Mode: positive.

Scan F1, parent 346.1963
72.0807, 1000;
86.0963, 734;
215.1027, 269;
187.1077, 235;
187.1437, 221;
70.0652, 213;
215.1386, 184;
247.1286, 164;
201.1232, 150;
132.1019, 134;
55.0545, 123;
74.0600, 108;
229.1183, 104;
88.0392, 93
Likely formula C15H27N3O6 ([M+H]+, ion C15H28N3O6+). Likely class: Polypeptides. Eluted at 3.9 min.
Structure candidates for C15H27N3O6 [M+H]+, most likely first: Val-Asp-Ile, CCC(C)C(NC(=O)C(CC(=O)O)NC(=O)C(N)C(C)C)C(=O)O 9% | Val-Asp-Leu, CC(C)CC(NC(=O)C(CC(=O)O)NC(=O)C(N)C(C)C)C(=O)O 7% | other 84%
Fragment ions: 247.1286: C10H19N2O5+ (loss of C5H9NO) | 229.1183: C10H17N2O4+ | 215.1386: C10H19N2O3+ | 215.1027: C9H15N2O4+ | 201.1232: C9H17N2O3+ | 187.1437: C9H19N2O2+ | 187.1077: C8H15N2O3+ | 132.1019: C6H14NO2+ | 88.0392: C3H6NO2+ | 86.0963: C5H12N+ | 74.0600: C3H8NO+ | 72.0807: C4H10N+ | 70.0652: C4H8N+ | 55.0545: C4H7+

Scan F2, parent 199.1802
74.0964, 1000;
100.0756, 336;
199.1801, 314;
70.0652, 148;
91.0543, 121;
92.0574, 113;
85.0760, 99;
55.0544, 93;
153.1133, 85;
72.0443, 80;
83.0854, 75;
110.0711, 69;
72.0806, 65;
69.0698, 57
Likely formula C11H22N2O ([M+H]+, ion C11H23N2O+). Likely class: Organic carbonic acids and derivatives. Eluted at 4.7 min.
Structure candidates for C11H22N2O [M+H]+, most likely first: 3-cyclohexyl-1,1-diethylurea, CCN(CC)C(=O)NC1CCCCC1 39% | 3-(cyclopentylmethyl)-1,1-diethylurea, CCN(CC)C(=O)NCC1CCCC1 3% | other 58%
Fragment ions: 199.1801: precursor | 100.0756: C5H10NO+ (loss of C6H13N) | 91.0543: C7H7+ | 85.0760: C4H9N2+ | 83.0854: C6H11+ | 74.0964: C4H12N+ | 72.0806: C4H10N+ | 72.0443: C3H6NO+ | 70.0652: C4H8N+ | 69.0698: C5H9+ | 55.0544: C4H7+

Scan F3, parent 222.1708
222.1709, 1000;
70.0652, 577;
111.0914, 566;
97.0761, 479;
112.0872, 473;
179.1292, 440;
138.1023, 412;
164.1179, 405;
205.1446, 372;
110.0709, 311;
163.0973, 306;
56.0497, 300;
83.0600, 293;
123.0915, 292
Likely formula C11H19N5 ([M+H]+, ion C11H20N5+). Eluted at 5.2 min.
Fragment ions: 222.1709: precursor | 205.1446: C11H17N4+ (loss of NH3) | 179.1292: C9H15N4+ (loss of C2H5N) | 164.1179: C9H14N3+ (loss of C2H6N2) | 163.0973: C8H11N4+ (loss of C3H9N) | 138.1023: C7H12N3+ (loss of C4H8N2) | 123.0915: C7H11N2+ (loss of C4H9N3) | 112.0872: C5H10N3+ | 111.0914: C6H11N2+ | 110.0709: C5H8N3+ | 97.0761: C5H9N2+ | 83.0600: C4H7N2+ | 70.0652: C4H8N+ | 56.0497: C3H6N+

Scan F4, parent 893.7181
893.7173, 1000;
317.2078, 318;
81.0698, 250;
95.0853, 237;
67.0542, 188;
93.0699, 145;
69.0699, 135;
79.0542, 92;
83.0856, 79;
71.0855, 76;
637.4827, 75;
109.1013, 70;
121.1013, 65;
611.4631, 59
Best ion formula, uncertain: C55H98NaO7+. Eluted at 5.2 min.
Fragment ions: 893.7173: precursor | 611.4631: C37H64NaO5+ | 317.2078: C18H30NaO3+ | 121.1013: C9H13+ | 109.1013: C8H13+ | 95.0853: C7H11+ | 93.0699: C7H9+ | 83.0856: C6H11+ | 81.0698: C6H9+ | 79.0542: C6H7+ | 71.0855: C5H11+ | 69.0699: C5H9+ | 67.0542: C5H7+

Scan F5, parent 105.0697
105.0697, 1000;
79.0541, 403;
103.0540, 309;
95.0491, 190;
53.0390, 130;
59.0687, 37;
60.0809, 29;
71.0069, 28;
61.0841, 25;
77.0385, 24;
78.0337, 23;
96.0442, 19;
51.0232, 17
Composition C8H9+; not identified further. Eluted at 5.9 min.
Fragment ions: 105.0697: precursor | 79.0541: C6H7+ (loss of C2H2) | 77.0385: C6H5+ (loss of C2H4) | 53.0390: C4H5+ (loss of C4H4) | 51.0232: C4H3+ (loss of C4H6)

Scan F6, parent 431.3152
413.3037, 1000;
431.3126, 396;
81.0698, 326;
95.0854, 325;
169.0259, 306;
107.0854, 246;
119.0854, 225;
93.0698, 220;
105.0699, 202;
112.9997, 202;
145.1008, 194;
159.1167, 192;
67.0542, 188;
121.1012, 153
Precursor ion composition C27H43O4+; no structure assigned. Eluted at 5.9 min.
Fragment ions: 431.3126: precursor | 413.3037: C27H41O3+ (loss of H2O) | 159.1167: C12H15+ | 145.1008: C11H13+ | 121.1012: C9H13+ | 119.0854: C9H11+ | 107.0854: C8H11+ | 105.0699: C8H9+ | 95.0854: C7H11+ | 93.0698: C7H9+ | 81.0698: C6H9+ | 67.0542: C5H7+

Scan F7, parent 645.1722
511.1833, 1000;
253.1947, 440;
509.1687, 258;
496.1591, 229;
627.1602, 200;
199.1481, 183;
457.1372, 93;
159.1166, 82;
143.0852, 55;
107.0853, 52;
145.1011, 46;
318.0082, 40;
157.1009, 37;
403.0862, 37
Best formula C31H24F3N8O3P as [M+H]+; not identified further. Eluted at 6.0 min.
Fragment ions: 511.1833: C29H22F3N6+ | 159.1166: C12H15+ | 107.0853: C8H11+

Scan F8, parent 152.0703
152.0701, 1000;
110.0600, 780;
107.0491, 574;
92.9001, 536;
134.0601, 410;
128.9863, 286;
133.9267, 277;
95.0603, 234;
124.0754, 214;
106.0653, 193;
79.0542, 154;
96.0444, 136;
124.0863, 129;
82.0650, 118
Composition C8H10NO2+; not identified further. Eluted at 7.2 min.
Fragment ions: 152.0701: precursor | 134.0601: C8H8NO+ (loss of H2O) | 124.0754: C7H10NO+ (loss of CO) | 110.0600: C6H8NO+ (loss of C2H2O) | 107.0491: C7H7O+ (loss of CH3NO) | 106.0653: C7H8N+ (loss of CH2O2) | 96.0444: C5H6NO+ (loss of C3H4O) | 82.0650: C5H8N+ (loss of C3H2O2) | 79.0542: C6H7+ (loss of C2H3NO2)

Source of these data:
Organism: Mus musculus
Mass spectrometer: Q Exactive
Sample: method: reverse phase C8, positive ESI, Q Exactive Plus, ddMS2; material: colon contents; treatment: uninfected control; time: 89 days post infection
Title: Mice GIMap Large-Intestine Positive
